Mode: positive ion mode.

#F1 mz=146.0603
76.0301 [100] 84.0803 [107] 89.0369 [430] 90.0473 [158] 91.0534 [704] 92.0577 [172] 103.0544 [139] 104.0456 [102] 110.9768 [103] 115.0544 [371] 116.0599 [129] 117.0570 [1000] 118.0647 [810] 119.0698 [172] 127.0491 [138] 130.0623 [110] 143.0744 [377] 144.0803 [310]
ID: Peaks explained: 118.0647 C8H8N+, 103.0544 C8H7+, 91.0534 C7H7+. Ion formula C9H8NO+; adduct and structure open. Class: Indoles and derivatives. (p = 1.00). tR 0.9 min.

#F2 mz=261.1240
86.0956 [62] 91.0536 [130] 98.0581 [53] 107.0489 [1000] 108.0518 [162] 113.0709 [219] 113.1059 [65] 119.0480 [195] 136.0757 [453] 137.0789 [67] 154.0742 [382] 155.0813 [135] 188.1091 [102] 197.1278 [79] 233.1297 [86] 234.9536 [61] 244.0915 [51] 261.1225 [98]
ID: Diagnostic: 136.0757 tyrosine immonium, 107.0489 hydroxybenzyl. Level 3: C14H16N2O3 | [M+H]+ | cyclo(tyrosyl-prolyl) or isomer | O=C1C(Cc2ccc(O)cc2)N=C(O)C2CCCN12. Compound class: Organic acids and derivatives > Carboxylic acids and derivatives. tR 1.3 min.

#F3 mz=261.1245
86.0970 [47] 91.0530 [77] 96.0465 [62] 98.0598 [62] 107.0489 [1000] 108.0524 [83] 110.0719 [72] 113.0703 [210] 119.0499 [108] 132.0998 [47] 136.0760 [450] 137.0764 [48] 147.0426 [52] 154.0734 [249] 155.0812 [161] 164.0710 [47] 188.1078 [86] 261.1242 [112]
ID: C14H16N2O3, [M+H]+: cyclo(tyrosyl-prolyl) or an isomer (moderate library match). C1CC2C(O)=NC(Cc3ccc(O)cc3)C(=O)N2C1. Compound class: Organic acids and derivatives / Carboxylic acids and derivatives. tR 1.4 min.

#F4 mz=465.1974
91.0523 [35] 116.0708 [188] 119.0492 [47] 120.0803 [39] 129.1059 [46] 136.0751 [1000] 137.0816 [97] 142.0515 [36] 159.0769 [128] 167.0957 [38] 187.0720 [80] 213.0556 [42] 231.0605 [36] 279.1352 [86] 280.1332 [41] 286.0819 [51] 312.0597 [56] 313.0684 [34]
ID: Ion C21H29N4O8+, likely [M+H]+ of C21H28N4O8; structure open. (p = 0.94). tR 1.6 min.

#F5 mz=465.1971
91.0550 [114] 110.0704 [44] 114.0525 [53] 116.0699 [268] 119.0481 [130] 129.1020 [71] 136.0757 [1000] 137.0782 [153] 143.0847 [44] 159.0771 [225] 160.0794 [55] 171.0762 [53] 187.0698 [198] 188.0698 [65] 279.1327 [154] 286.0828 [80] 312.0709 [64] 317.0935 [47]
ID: Ion C21H29N4O8+, likely [M+H]+ of C21H28N4O8; structure open. (p = 0.93). tR 1.6 min.

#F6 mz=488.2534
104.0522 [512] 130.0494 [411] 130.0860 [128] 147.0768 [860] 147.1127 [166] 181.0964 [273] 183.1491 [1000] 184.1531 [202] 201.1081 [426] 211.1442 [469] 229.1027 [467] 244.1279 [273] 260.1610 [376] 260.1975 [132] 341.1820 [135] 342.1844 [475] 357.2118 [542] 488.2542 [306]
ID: Ion C21H38N5O6S+, likely [M+H]+ of C21H37N5O6S; structure open. Class: Polypeptides. (p = 0.97). tR 2.4 min.
Chance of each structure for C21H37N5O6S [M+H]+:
  CSCCC(N)C(=O)N1CCCC1C(=O)NC(CC(C)C)C(=O)NC(CCC(N)=O)C(=O)O (in silico) (0.11)
  CCC(C)C(NC(=O)C1CCCN1C(=O)C(N)CCSC)C(=O)NC(CCC(N)=O)C(=O)O (in silico) (0.06)
  none of these (0.83)

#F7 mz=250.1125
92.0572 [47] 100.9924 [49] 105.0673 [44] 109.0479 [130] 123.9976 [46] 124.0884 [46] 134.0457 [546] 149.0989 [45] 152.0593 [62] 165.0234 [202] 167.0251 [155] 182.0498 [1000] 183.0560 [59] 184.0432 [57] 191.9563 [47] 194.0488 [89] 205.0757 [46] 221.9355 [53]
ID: Ion C11H16N5S+, likely [M+H]+ of C11H15N5S; structure open. Class: Imidazopyrimidines. (p = 0.93). tR 4.5 min.
Chance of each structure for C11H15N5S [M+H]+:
  N-(3-methylbut-2-enyl)-2-methylsulfanyl-7H-purin-6-amine, CSc1nc(NCC=C(C)C)c2[nH]cnc2n1 (0.34)
  none of these (0.66)

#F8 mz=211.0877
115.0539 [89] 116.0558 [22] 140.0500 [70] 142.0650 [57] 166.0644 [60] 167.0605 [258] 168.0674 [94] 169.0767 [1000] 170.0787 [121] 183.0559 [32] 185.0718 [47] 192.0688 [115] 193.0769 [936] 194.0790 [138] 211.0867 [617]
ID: The precursor loses H2O (water) to 193.0769, C2H2 (acetylene) to 185.0718. C13H10N2O, [M+H]+: 1-acetyl beta carboline or an isomer (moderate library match). CC(=O)c1nccc2c1[nH]c1ccccc12. Class: Harmala alkaloids. tR 4.8 min.

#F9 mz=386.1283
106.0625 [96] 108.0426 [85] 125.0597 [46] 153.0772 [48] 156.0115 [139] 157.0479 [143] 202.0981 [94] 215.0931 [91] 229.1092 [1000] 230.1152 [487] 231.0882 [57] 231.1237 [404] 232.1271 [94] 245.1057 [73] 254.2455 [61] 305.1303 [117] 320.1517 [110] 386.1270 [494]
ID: Assigned ions: 320.1517 C18H18N5O+, 231.1237 C12H15N4O+, 202.0981 C11H12N3O+, 156.0115 C6H6NO2S+. Ion C18H20N5O3S+, likely [M+H]+ of C18H19N5O3S; structure open. (p = 0.96). tR 5.4 min.
Chance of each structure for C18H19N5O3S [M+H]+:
  COc1cc(NS(=O)(=O)c2ccc(N)cc2)nc(N(C)c2ccccc2)n1 (in silico) (0.10)
  none of these (0.90)

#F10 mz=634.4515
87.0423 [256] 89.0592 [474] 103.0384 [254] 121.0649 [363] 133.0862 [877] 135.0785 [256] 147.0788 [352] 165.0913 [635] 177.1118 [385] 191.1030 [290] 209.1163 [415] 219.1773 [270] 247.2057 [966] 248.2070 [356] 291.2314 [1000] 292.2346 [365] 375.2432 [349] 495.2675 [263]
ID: Ion formula C33H64NO10+; adduct and structure open. Class: Phenol ethers. (p = 1.00). tR 7.1 min.

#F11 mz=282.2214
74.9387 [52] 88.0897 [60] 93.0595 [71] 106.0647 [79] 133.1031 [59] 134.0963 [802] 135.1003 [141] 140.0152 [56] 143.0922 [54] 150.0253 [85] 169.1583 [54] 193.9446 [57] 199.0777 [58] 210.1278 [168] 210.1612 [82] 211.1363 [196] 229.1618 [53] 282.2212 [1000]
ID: Ion C20H28N+, likely [M+H]+ of C20H27N; structure open. (p = 0.95). tR 8.3 min.
Chance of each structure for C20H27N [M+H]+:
  N-phenyl-4-(2,4,4-trimethylpentan-2-yl)aniline, CC(C)(C)CC(C)(C)c1ccc(Nc2ccccc2)cc1 (0.31)
  DBDPA, CC(C)(C)c1ccc(Nc2ccc(C(C)(C)C)cc2)cc1 (0.18)
  4-(2,4-dimethylhexan-2-yl)-N-phenylaniline, CCC(C)CC(C)(C)c1ccc(Nc2ccccc2)cc1 (0.04)
  none of these (0.47)

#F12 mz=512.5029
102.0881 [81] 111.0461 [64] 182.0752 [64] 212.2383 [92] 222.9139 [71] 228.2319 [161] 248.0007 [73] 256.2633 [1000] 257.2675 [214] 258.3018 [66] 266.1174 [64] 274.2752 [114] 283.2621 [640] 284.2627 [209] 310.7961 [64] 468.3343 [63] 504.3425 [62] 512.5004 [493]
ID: Fragments: 283.2621 C18H35O2+, 256.2633 C16H34NO+. Ion formula C32H66NO3+; adduct and structure open. (p = 0.95). tR 9.1 min.

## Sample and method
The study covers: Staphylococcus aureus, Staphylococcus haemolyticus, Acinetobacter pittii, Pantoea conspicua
MS platform: maXis
Study design: Bacterial isolates from the International Space Station were extracted with 50% methanol and profiled by C18 LC-MS/MS in positive mode. The study pairs metabolomic data with metagenomes of each isolate. Runs include isolate samples, solvent and resuspension buffer blanks.
Extract: 50% methanol
Material: bacterial isolate extract
Method: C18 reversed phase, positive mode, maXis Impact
Data set: Metabolome vs Metagenome Project
Accession: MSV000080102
